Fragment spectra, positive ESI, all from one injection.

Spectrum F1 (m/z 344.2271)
m/z 89.0594 : 100% <C4H9O2+ (*CCOCCO)>; 133.0846 : 73%; 45.0341 : 64% <C2H5O+>; 45.0436 : 25%; 88.0750 : 18%; 327.1989 : 11% <C14H31O8+ loss of NH3>; 210.1826 : 10%; 115.0541 : 10% <C9H7+>; 123.1172 : 10% <C9H15+>; 102.0912 : 6%; 301.0315 : 6%; 177.1075 : 6%; 74.0956 : 6%; 271.0887 : 5%
heptaethylene glycol, OCCOCCOCCOCCOCCOCCOCCO; C14H30O8, [M+NH4]+. No standard was run. Class: Organooxygen compounds. RT = 4954 s.
Chance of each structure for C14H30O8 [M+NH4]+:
0.94 heptaethylene glycol, OCCOCCOCCOCCOCCOCCOCCO
0.06 something else

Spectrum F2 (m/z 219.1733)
m/z 219.1727 : 100% <C15H23O+ (precursor)>; 57.0701 : 89% <C4H9+>; 203.1416 : 51% <C14H19O+ loss of CH4>; 41.0388 : 19% <C3H5+>; 151.8648 : 16%; 94.0636 : 15%; 156.0802 : 14%; 161.1276 : 12%; 162.1011 : 11%; 135.0805 : 10% <C9H11O+ loss of C6H12>; 137.0929 : 9%; 163.1124 : 9% <C11H15O+ loss of C4H8>; 104.0609 : 9% <C8H8+•>; 71.0861 : 6% <C5H11+>
Ion formula C15H23O+; adduct and structure open. RT = 4955 s.
Chance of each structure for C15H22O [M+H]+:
0.08 C=C1C=C(C(C)(C)C)C(=O)C(C(C)(C)C)=C1
0.05 3,5-Di-tert-butylbenzaldehyde, CC(C)(C)c1cc(C=O)cc(C(C)(C)C)c1
0.87 something else

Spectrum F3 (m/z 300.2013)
m/z 89.0605 : 100% <C4H9O2+>; 45.0344 : 56% <C2H5O+>; 133.0880 : 22%; 210.1823 : 13%; 85.0658 : 10%; 229.1914 : 8%; 115.0534 : 7% <C9H7+>; 90.0629 : 6%; 247.2382 : 5%; 283.1747 : 5% <C12H27O7+ loss of NH3>; 81.0698 : 5% <C6H9+>; 210.2245 : 4%; 223.1311 : 3%; 56.0495 : 2%
Ion formula C12H30NO7+; adduct and structure open. RT = 4956 s

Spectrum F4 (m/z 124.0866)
m/z 124.0861 : 100% <C6H10N3+ (precursor)>; 42.0346 : 95% <C2H4N+ loss of C4H6N2>; 83.0605 : 74% <C4H7N2+ loss of C2H3N>; 107.0605 : 10% <C6H7N2+ loss of NH3>; 79.0531 : 5%; 77.0383 : 4%; 106.0256 : 3%; 42.0607 : 2%; 52.0186 : 2%; 78.0327 : 2%; 56.0568 : 2%; 67.0517 : 2%
Ion formula C6H10N3+; adduct and structure open. RT = 4956 s

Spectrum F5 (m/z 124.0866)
m/z 124.0871 : 100% <C6H10N3+ (precursor)>; 42.0344 : 64% <C2H4N+ loss of C4H6N2>; 83.0612 : 53% <C4H7N2+ loss of C2H3N>; 107.0601 : 14% <C6H7N2+ loss of NH3>; 96.0809 : 5%; 43.0186 : 5%; 77.0378 : 4%; 106.0638 : 3%; 43.0543 : 3% <C3H7+ loss of C3H3N3>; 79.0526 : 2%; 44.0589 : 1%; 81.0575 : 1%
Ion formula C6H10N3+; adduct and structure open. RT = 4958 s

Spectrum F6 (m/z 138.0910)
m/z 138.0916 : 100% <C8H12NO+ (precursor)>; 121.0888 : 55% <C8H11N+•>; 95.0729 : 13%; 67.0551 : 12% <C5H7+ loss of C3H5NO>; 120.0795 : 11%; 41.0390 : 10% <C3H5+ loss of C5H7NO>; 122.0570 : 6%; 94.0657 : 5% <C6H8N+ loss of C2H4O>; 91.0522 : 4%; 77.0386 : 4% <C6H5+ loss of C2H7NO>; 67.0425 : 4%; 69.0697 : 3% <C5H9+ loss of C3H3NO>; 119.0603 : 3%; 109.0853 : 3%
C8H12NO+; most likely C8H11NO as [M+H]+. No structure assigned. RT = 4961 s.
Chance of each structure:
0.25 2,4,6-Trimethylpyridine 1-oxide, Cc1cc(C)[n+]([O-])c(C)c1 as [M+H]+
0.13 1-hydroxy-2,4,5-trimethylpyridin-1-ium, Cc1cc(C)[n+](O)cc1C as [M]+
0.09 1-hydroxy-2,3,6-trimethylpyridin-1-ium, Cc1ccc(C)[n+](O)c1C as [M]+
0.07 1-hydroxy-2,3,4-trimethylpyridin-1-ium, Cc1cc[n+](O)c(C)c1C as [M]+
0.04 2,3,5-trimethyl-1-oxidopyridin-1-ium, Cc1cc(C)c(C)[n+]([O-])c1 as [M+H]+
0.42 something else

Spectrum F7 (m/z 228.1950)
m/z 81.0698 : 100% <C6H9+>; 95.0853 : 77% <C7H11+>; 55.0542 : 67% <C4H7+>; 83.0867 : 63%; 67.0542 : 62% <C5H7+>; 109.1022 : 48%; 69.0709 : 39%; 119.0831 : 29%; 58.0668 : 24%; 107.0852 : 20% <C8H11+>; 105.0673 : 15%; 151.1450 : 15%; 123.1160 : 14% <C9H15+>; 56.0488 : 13% <C3H6N+>
Ion formula C13H26NO2+; adduct and structure open. RT = 4964 s

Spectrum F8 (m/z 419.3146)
m/z 71.0852 : 100% <C5H11+>; 149.0233 : 85% <C8H5O3+>; 85.1015 : 52% <C6H13+>; 57.0698 : 40% <C4H9+>; 43.0551 : 21% <C3H7+>; 150.0272 : 10%; 135.1141 : 7%; 83.0486 : 5%; 86.1042 : 5%; 355.1877 : 4%; 64.9778 : 4%; 100.1142 : 4%; 166.0891 : 4%; 219.0848 : 4%
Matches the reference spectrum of Bis(3,5,5-trimethylhexyl) phthalate. Formula C26H42O4, ion [M+H]+, structure CC(CCOC(=O)c1ccccc1C(=O)OCCC(C)CC(C)(C)C)CC(C)(C)C. Alternative with the same formula: Maxacalcitol (C=C1C(=CC=C2CCCC3(C)C2CCC3C(C)OCCC(C)(C)O)CC(O)CC1O). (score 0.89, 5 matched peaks). RT = 4965 s

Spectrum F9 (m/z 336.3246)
m/z 83.0856 : 100% <C6H11+>; 109.1018 : 89% <C8H13+>; 69.0698 : 85% <C5H9+>; 95.0861 : 75% <C7H11+>; 67.0531 : 74% <C5H7+>; 97.1002 : 70% <C7H13+>; 81.0704 : 56% <C6H9+>; 121.0997 : 44%; 301.2878 : 43% <C22H37+ loss of H2O + NH3>; 123.0782 : 42%; 319.3000 : 37% <C22H39O+ loss of NH3>; 149.1315 : 37% <C11H17+>; 254.1450 : 35%; 107.0867 : 33%
Ion formula C22H42NO+; adduct and structure open. RT = 4966 s

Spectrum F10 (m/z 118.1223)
m/z 44.0501 : 100% <C2H6N+ loss of C4H10O>; 72.0808 : 68% <C4H10N+ loss of C2H6O>; 59.0733 : 63%; 100.1113 : 54% <C6H14N+ loss of H2O>; 58.0653 : 43% <C3H8N+ loss of C3H8O>; 74.0966 : 39% <C4H12N+ loss of C2H4O>; 45.0339 : 28% <C2H5O+ loss of C4H11N>; 118.1217 : 19% <C6H16NO+ (precursor)>; 90.0915 : 6%; 85.0900 : 5%; 56.0492 : 5% <C3H6N+ loss of C3H10O>; 42.0354 : 5%; 43.0410 : 4%; 70.0661 : 2%
Neutral formula C6H15NO ([M+H]+); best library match N,N-Diethylethanolamine, SMILES CCN(CC)CCO. Belongs to Organonitrogen compounds. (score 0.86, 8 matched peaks). RT = 4966 s

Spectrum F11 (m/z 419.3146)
m/z 149.0234 : 100% <C8H5O3+>; 71.0855 : 92% <C5H11+>; 85.1020 : 45% <C6H13+>; 57.0705 : 44% <C4H9+>; 43.0546 : 18% <C3H7+>; 179.0668 : 8%; 233.1841 : 7%; 69.0690 : 7%; 131.0696 : 6%; 93.0329 : 5%; 100.1106 : 5%; 137.0564 : 4%; 60.0421 : 4%; 197.0785 : 4%
Putatively Bis(3,5,5-trimethylhexyl) phthalate (C26H42O4, [M+H]+): CC(CCOC(=O)c1ccccc1C(=O)OCCC(C)CC(C)(C)C)CC(C)(C)C The isomer Maxacalcitol (C=C1C(=CC=C2CCCC3(C)C2CCC3C(C)OCCC(C)(C)O)CC(O)CC1O) fits about as well. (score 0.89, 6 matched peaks). RT = 4968 s

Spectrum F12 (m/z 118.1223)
m/z 72.0810 : 100% <C4H10N+ loss of C2H6O>; 44.0502 : 77% <C2H6N+ loss of C4H10O>; 45.0343 : 71% <C2H5O+ loss of C4H11N>; 100.1123 : 55% <C6H14N+ loss of H2O>; 118.1219 : 45% <C6H16NO+ (precursor)>; 59.0732 : 42%; 74.0964 : 37% <C4H12N+ loss of C2H4O>; 58.0659 : 22% <C3H8N+ loss of C3H8O>; 46.0652 : 10% <C2H8N+ loss of C4H8O>; 70.0661 : 7%; 116.0569 : 2%
C6H15NO, seen as [M+H]+. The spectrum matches N,N-Diethylethanolamine, CCN(CC)CCO (MSI level 2). Class: Organonitrogen compounds. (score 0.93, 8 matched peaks). RT = 4969 s

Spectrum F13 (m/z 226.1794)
m/z 95.0850 : 100% <C7H11+>; 107.0849 : 68% <C8H11+>; 97.0662 : 60%; 69.0697 : 58% <C5H9+>; 81.0688 : 38% <C6H9+>; 86.0953 : 32%; 43.0178 : 31% <C2H3O+>; 55.0542 : 25% <C4H7+>; 43.0557 : 22%; 173.1323 : 22% <C13H17+ loss of 2 H2O + NH3>; 190.1576 : 22% <C13H20N+ loss of 2 H2O>; 109.1011 : 22% <C8H13+>; 154.1565 : 22%; 73.0387 : 21%
Ion formula C13H24NO2+; adduct and structure open. RT = 4970 s

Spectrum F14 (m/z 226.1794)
m/z 69.0695 : 100% <C5H9+>; 57.0704 : 64% <C4H9+>; 83.0853 : 62% <C6H11+>; 67.0550 : 61% <C5H7+>; 107.0849 : 56% <C8H11+>; 55.0543 : 45% <C4H7+>; 95.0861 : 34% <C7H11+>; 121.0659 : 33%; 131.0825 : 32%; 144.1387 : 23% <C8H18NO+ loss of C5H6O>; 121.1020 : 22% <C9H13+>; 93.0701 : 21% <C7H9+>; 128.1049 : 20%; 43.0545 : 16% <C3H7+>
Ion formula C13H24NO2+; adduct and structure open. RT = 4972 s

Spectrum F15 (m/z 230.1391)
m/z 230.1400 : 100% <C12H16N5+ (precursor)>; 124.0869 : 33% <C6H10N3+>; 82.0647 : 11% <C5H8N+>; 148.0854 : 10%; 107.0586 : 10%; 149.0812 : 9% <C7H9N4+ loss of C5H7N>; 42.0349 : 9%; 57.0704 : 7% <C4H9+>; 189.1137 : 6% <C10H13N4+ loss of C2H3N>; 71.0862 : 4% <C5H11+>; 62.0602 : 3%; 213.1125 : 3% <C12H13N4+ loss of NH3>; 42.0547 : 3%; 44.0500 : 2% <C2H6N+>
Ion formula C12H16N5+; adduct and structure open. Class: Diazines. RT = 4973 s

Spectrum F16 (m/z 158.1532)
m/z 57.0706 : 100% <C4H9+>; 46.0280 : 65% <CH4NO+>; 55.0551 : 44% <C4H7+>; 41.0398 : 38%; 102.0912 : 37% <C5H12NO+ loss of C4H8>; 158.1503 : 23%; 81.0687 : 11%; 59.0585 : 5%; 46.0522 : 3%; 98.0991 : 3%
C9H20NO+; most likely C9H19NO as [M+H]+. No structure assigned. Class: Carboxylic acids and derivatives. RT = 4976 s

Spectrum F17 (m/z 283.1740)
m/z 45.0344 : 100% <C2H5O+>; 89.0604 : 63% <C4H9O2+ (*CCOCCO)>; 177.0859 : 15%; 133.0842 : 11%; 69.0695 : 10% <C5H9+>; 97.0657 : 7%; 87.0439 : 7% <C4H7O2+>; 139.1120 : 6% <C9H15O+>; 67.0539 : 5% <C5H7+>; 121.1018 : 5% <C9H13+>; 115.0730 : 4%; 71.0492 : 4%; 85.0256 : 3%; 220.2019 : 3%
Hexaethylene glycol, OCCOCCOCCOCCOCCOCCO; C12H26O7, [M+H]+. No standard was run. Class: Organooxygen compounds. RT = 4977 s.
Chance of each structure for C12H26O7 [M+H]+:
0.93 Hexaethylene glycol, OCCOCCOCCOCCOCCOCCO
0.07 something else

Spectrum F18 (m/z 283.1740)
m/z 45.0343 : 100% <C2H5O+>; 89.0596 : 43% <C4H9O2+ (*CCOCCO)>; 177.0872 : 14%; 133.0843 : 9%; 57.0695 : 4% <C4H9+>; 155.0700 : 4%; 179.1035 : 4%; 111.0760 : 3%; 113.0593 : 3%; 137.0910 : 2%; 123.1066 : 1%; 109.1037 : 1%
Hexaethylene glycol, OCCOCCOCCOCCOCCOCCO; C12H26O7, [M+H]+. No standard was run. Class: Organooxygen compounds. RT = 4979 s.
Chance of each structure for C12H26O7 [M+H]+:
0.96 Hexaethylene glycol, OCCOCCOCCOCCOCCOCCO
0.04 something else

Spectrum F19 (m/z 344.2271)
m/z 89.0596 : 100% <C4H9O2+ (*CCOCCO)>; 45.0342 : 74% <C2H5O+>; 133.0854 : 69% <C6H13O3+ (*CCOCCOCCO)>; 45.0452 : 61%; 327.2008 : 11% <C14H31O8+ loss of NH3>; 287.8923 : 10%; 115.0531 : 9% <C9H7+>; 159.0795 : 8% <C11H11O+>; 106.0357 : 7%; 326.2435 : 6%; 177.1118 : 6% <C8H17O4+ (*CCOCCOCCOCCO)>; 227.2109 : 5%; 306.0355 : 5%; 267.1863 : 5%
heptaethylene glycol, OCCOCCOCCOCCOCCOCCOCCO; C14H30O8, [M+NH4]+. No standard was run. RT = 4980 s.
Chance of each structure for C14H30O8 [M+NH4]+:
0.95 heptaethylene glycol, OCCOCCOCCOCCOCCOCCOCCO
0.05 something else

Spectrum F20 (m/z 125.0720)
m/z 84.0445 : 100% <C4H6NO+ loss of C2H3N>; 42.0344 : 79% <C2H4N+ loss of C4H5NO>; 125.0707 : 33% <C6H9N2O+ (precursor)>; 84.0622 : 22%; 43.0341 : 22%; 43.0181 : 19% <C2H3O+ loss of C4H6N2>; 56.0492 : 11% <C3H6N+ loss of C3H3NO>; 108.0556 : 10%; 53.0385 : 9% <C4H5+ loss of C2H4N2O>; 43.0548 : 8% <C3H7+ loss of C3H2N2O>; 67.0539 : 7% <C5H7+ loss of CH2N2O>; 79.0523 : 5%; 41.0398 : 5%; 107.0838 : 5%
Ion formula C6H9N2O+; adduct and structure open. RT = 4982 s

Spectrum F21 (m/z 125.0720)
m/z 84.0442 : 100% <C4H6NO+ loss of C2H3N>; 43.0184 : 33% <C2H3O+ loss of C4H6N2>; 42.0344 : 31% <C2H4N+ loss of C4H5NO>; 66.0340 : 21% <C4H4N+ loss of C2H5NO>; 107.0602 : 13% <C6H7N2+ loss of H2O>; 125.0712 : 10% <C6H9N2O+ (precursor)>; 43.0373 : 8%; 57.0698 : 5% <C4H9+ loss of C2N2O>; 79.0528 : 5%; 44.0114 : 5%; 41.0395 : 4%; 83.0601 : 4%; 69.0322 : 3%; 98.0965 : 3%
Ion formula C6H9N2O+; adduct and structure open. RT = 4983 s

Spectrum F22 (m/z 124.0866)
m/z 124.0866 : 100% <C6H10N3+ (precursor)>; 42.0344 : 82% <C2H4N+ loss of C4H6N2>; 83.0605 : 49% <C4H7N2+ loss of C2H3N>; 107.0593 : 18% <C6H7N2+ loss of NH3>; 66.0344 : 10% <C4H4N+ loss of C2H6N2>; 41.0388 : 5% <C3H5+ loss of C3H5N3>; 55.0293 : 3% <C2H3N2+ loss of C4H7N>; 79.0549 : 3%; 55.0528 : 3%; 108.0399 : 1%; 82.0690 : 1%; 77.0370 : 1%
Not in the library, but it fragments like 2,3,5-Trimethylpyrazine (Cc1cnc(C)c(C)n1) offset by +0.9952 = +N -CH. (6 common, 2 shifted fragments) So [M+H]+ of C6H9N3. The link is tentative. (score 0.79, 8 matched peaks). RT = 4989 s

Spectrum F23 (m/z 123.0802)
m/z 123.0796 : 100% <C8H11O+ (precursor)>; 55.0550 : 91% <C4H7+ loss of C4H4O>; 79.0542 : 84% <C6H7+ loss of C2H4O>; 43.0184 : 59% <C2H3O+ loss of C6H8>; 81.0682 : 57%; 108.0565 : 21% <C7H8O+•>; 57.0337 : 19% <C3H5O+ loss of C5H6>; 68.0497 : 18%; 43.0528 : 14%; 95.0590 : 14%; 71.0600 : 13%; 55.0153 : 11%; 41.0386 : 11% <C3H5+ loss of C5H6O>; 77.0384 : 10% <C6H5+ loss of C2H6O>
C8H11O+; most likely C8H10O as [M+H]+. No structure assigned. RT = 4990 s.
Chance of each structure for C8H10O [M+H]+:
0.22 2,3-dimethylphenol, Cc1cccc(O)c1C
0.13 3,4-Xylenol, Cc1ccc(O)cc1C
0.10 2,6-Xylenol, Cc1cccc(C)c1O
0.09 2,4-dimethylphenol, Cc1ccc(O)c(C)c1
0.46 something else

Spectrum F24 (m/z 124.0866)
m/z 124.0863 : 100% <C6H10N3+ (precursor)>; 83.0603 : 68% <C4H7N2+ loss of C2H3N>; 42.0345 : 39% <C2H4N+ loss of C4H6N2>; 107.0592 : 8% <C6H7N2+ loss of NH3>; 79.0551 : 5%; 81.0696 : 5%; 68.0137 : 4%; 69.0524 : 3%; 69.0341 : 3%; 66.0349 : 2%; 77.0390 : 2%; 106.0704 : 1%; 94.0622 : 1%; 79.0153 : 1%
Ion formula C6H10N3+; adduct and structure open. RT = 4991 s

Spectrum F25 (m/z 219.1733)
m/z 57.0698 : 100% <C4H9+>; 219.1728 : 52% <C15H23O+ (precursor)>; 45.0345 : 21%; 146.1082 : 15% <C11H14+•>; 159.1154 : 11%; 145.1009 : 11% <C11H13+ loss of C4H10O>; 107.0844 : 10% <C8H11+>; 201.0554 : 9%; 41.0374 : 6%; 203.1434 : 6% <C14H19O+ loss of CH4>; 88.0725 : 6%; 103.0440 : 5%; 65.0384 : 4% <C5H5+>; 177.1257 : 4%
Ion formula C15H23O+; adduct and structure open. RT = 4993 s.
Chance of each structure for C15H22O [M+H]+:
0.29 3,5-Di-tert-butylbenzaldehyde, CC(C)(C)c1cc(C=O)cc(C(C)(C)C)c1
0.71 something else

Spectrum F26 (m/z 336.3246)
m/z 319.3002 : 100% <C22H39O+ loss of NH3>; 83.0861 : 88% <C6H11+>; 97.1002 : 83% <C7H13+>; 101.0588 : 62%; 107.0835 : 57%; 95.0852 : 56% <C7H11+>; 301.2873 : 53% <C22H37+ loss of H2O + NH3>; 149.1312 : 49% <C11H17+>; 153.1268 : 45% <C10H17O+>; 295.1624 : 36%; 81.0693 : 36% <C6H9+>; 142.1189 : 36%; 115.0762 : 30%; 43.0170 : 29% <C2H3O+>
Ion formula C22H42NO+; adduct and structure open. RT = 4999 s

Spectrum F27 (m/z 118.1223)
m/z 44.0501 : 100% <C2H6N+ loss of C4H10O>; 100.1123 : 61% <C6H14N+ loss of H2O>; 59.0734 : 54%; 45.0344 : 51% <C2H5O+ loss of C4H11N>; 118.1227 : 44% <C6H16NO+ (precursor)>; 58.0657 : 40% <C3H8N+ loss of C3H8O>; 72.0812 : 39% <C4H10N+ loss of C2H6O>; 74.0971 : 30% <C4H12N+ loss of C2H4O>; 46.0664 : 11%; 116.1058 : 5%; 86.0947 : 2%
[M+H]+, C6H15NO, C(C)N(CC)CCO, N,N-Diethylethanolamine [level 2]. (Organic nitrogen compounds > Organonitrogen compounds). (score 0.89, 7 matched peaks). RT = 5000 s

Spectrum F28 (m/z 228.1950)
m/z 81.0696 : 100% <C6H9+>; 67.0538 : 97% <C5H7+>; 55.0548 : 68% <C4H7+>; 109.1009 : 49% <C8H13+>; 83.0842 : 44%; 95.0843 : 42%; 69.0692 : 34% <C5H9+>; 123.1171 : 26% <C9H15+>; 85.0649 : 26% <C5H9O+>; 113.0594 : 25% <C6H9O2+>; 97.1001 : 20% <C7H13+>; 91.0529 : 17%; 71.0499 : 15% <C4H7O+>; 57.0693 : 15% <C4H9+>
Ion formula C13H26NO2+; adduct and structure open. RT = 5001 s

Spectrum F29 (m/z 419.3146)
m/z 71.0853 : 100% <C5H11+>; 57.0701 : 88% <C4H9+>; 149.0230 : 75% <C8H5O3+>; 85.1013 : 71% <C6H13+>; 43.0542 : 9% <C3H7+>; 309.1863 : 9%; 59.0597 : 7%; 197.0704 : 7%; 89.0575 : 7%; 60.0586 : 6%; 419.3084 : 5%; 43.0177 : 5%; 289.2059 : 4%; 134.0883 : 4%
Bis(3,5,5-trimethylhexyl) phthalate, C26H42O4, [M+H]+, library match (level 2). SMILES CC(CCOC(=O)c1ccccc1C(=O)OCCC(C)CC(C)(C)C)CC(C)(C)C Regioisomers cannot be ruled out by MS2. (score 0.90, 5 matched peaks). RT = 5001 s

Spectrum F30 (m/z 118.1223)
m/z 72.0809 : 100% <C4H10N+ loss of C2H6O>; 44.0501 : 87% <C2H6N+ loss of C4H10O>; 58.0651 : 66% <C3H8N+ loss of C3H8O>; 59.0735 : 44%; 45.0337 : 43% <C2H5O+ loss of C4H11N>; 74.0962 : 38% <C4H12N+ loss of C2H4O>; 100.1113 : 34% <C6H14N+ loss of H2O>; 118.1217 : 33% <C6H16NO+ (precursor)>; 90.0916 : 13%; 88.0739 : 7%; 43.0544 : 6%; 70.0636 : 6%; 86.0967 : 2%; 46.0648 : 2% <C2H8N+ loss of C4H8O>
C6H15NO, seen as [M+H]+. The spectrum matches N,N-Diethylethanolamine, CCN(CC)CCO (MSI level 2). (Organonitrogen compounds). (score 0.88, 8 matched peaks). RT = 5002 s

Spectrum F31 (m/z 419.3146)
m/z 149.0226 : 100% <C8H5O3+>; 71.0851 : 60% <C5H11+>; 57.0702 : 57% <C4H9+>; 85.1007 : 51% <C6H13+>; 43.0551 : 41% <C3H7+>; 45.0447 : 14%; 101.1139 : 14%; 167.0334 : 10% <C8H7O4+>; 133.0853 : 6%; 59.0596 : 6%; 419.3184 : 5% <C26H43O4+ (precursor)>; 123.0821 : 5%; 150.0276 : 5%; 271.0947 : 5%
Bis(3,5,5-trimethylhexyl) phthalate, C26H42O4, [M+H]+, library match (level 2). SMILES CC(CCOC(=O)c1ccccc1C(=O)OCCC(C)CC(C)(C)C)CC(C)(C)C Ambiguous: Diisononyl phthalate (CC(C)CCCCCCOC(=O)c1ccccc1C(=O)OCCCCCCC(C)C) fits too. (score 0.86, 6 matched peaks). RT = 5003 s

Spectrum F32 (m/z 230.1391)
m/z 230.1397 : 100% <C12H16N5+ (precursor)>; 148.0871 : 36% <C8H10N3+ loss of C4H6N2>; 124.0870 : 34% <C6H10N3+>; 107.0604 : 23% <C6H7N2+>; 42.0345 : 18% <C2H4N+>; 212.2336 : 8%; 43.0549 : 7% <C3H7+>; 57.0714 : 6%; 82.0720 : 5%; 149.0830 : 5%; 189.1105 : 3%; 172.0852 : 2%; 213.0657 : 1%; 62.0607 : 1%
Ion formula C12H16N5+; adduct and structure open. Class: Diazines. RT = 5004 s

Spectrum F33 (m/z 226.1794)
m/z 95.0853 : 100% <C7H11+>; 79.0537 : 79% <C6H7+>; 81.0705 : 72% <C6H9+>; 107.0837 : 53%; 131.0855 : 50% <C10H11+ loss of C3H13NO2>; 83.0858 : 45% <C6H11+>; 67.0540 : 44% <C5H7+>; 179.1421 : 36% <C12H19O+ loss of CH5NO>; 109.0624 : 35%; 121.0997 : 31%; 163.1489 : 29%; 180.1716 : 29%; 149.1306 : 25%; 57.0691 : 20% <C4H9+>
Ion formula C13H24NO2+; adduct and structure open. RT = 5009 s

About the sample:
Sample origin: Homo sapiens
MS platform: 6545 Q-TOF LC/MS
Title: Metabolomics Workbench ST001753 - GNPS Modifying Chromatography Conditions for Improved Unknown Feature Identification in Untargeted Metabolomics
